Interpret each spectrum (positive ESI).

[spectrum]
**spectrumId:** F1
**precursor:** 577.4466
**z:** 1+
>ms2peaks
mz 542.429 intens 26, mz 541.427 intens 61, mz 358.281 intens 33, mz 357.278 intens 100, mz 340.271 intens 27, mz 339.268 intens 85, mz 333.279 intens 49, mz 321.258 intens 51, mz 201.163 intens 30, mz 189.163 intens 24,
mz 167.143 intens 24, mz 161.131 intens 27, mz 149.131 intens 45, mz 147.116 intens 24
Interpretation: C35H61O6+; most likely C35H60O6 as [M+H]+. No structure assigned. Confidence 0.92. Elutes at 4.7 min.
Annotated peaks: 167.143 C11H19O+; 189.163 C14H21+; 201.163 C15H21+; 357.278 C24H37O2+; 541.427 C35H57O4+

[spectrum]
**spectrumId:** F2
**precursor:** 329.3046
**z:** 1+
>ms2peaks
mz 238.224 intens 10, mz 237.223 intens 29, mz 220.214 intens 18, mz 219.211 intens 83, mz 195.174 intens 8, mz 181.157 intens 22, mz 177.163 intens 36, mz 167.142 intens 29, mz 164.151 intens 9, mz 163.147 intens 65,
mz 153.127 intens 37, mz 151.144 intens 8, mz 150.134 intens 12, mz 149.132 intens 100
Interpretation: C20H41O3+; most likely C20H40O3 as [M+H]+. No structure assigned. Class: Fatty Acyls. Confidence 0.98. Elutes at 4.8 min.
Annotated peaks: 167.142 C11H19O+

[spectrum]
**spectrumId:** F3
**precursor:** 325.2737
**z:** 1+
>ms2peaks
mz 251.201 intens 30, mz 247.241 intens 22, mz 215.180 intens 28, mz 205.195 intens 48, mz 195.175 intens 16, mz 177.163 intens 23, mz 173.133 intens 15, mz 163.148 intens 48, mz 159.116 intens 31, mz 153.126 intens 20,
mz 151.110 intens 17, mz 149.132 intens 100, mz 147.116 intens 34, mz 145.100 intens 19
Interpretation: Ion formula C20H37O3+; adduct and structure open. Confidence 0.98. Elutes at 4.8 min.
Annotated peaks: 159.116 C12H15+; 173.133 C13H17+; 195.175 C13H23O+; 205.195 C15H25+; 247.241 C18H31+; 251.201 C16H27O2+

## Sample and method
Mass spectrometer: maXis
Study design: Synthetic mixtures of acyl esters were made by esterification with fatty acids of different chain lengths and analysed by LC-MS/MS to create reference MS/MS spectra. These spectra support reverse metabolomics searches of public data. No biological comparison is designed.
Material: synthetic acyl ester mixture with fatty acid C22:2
Run type: standard
Method: LC-MS/MS, maXis Q-ToF, positive mode
Title: Synthetic mixtures of acyl esters
MassIVE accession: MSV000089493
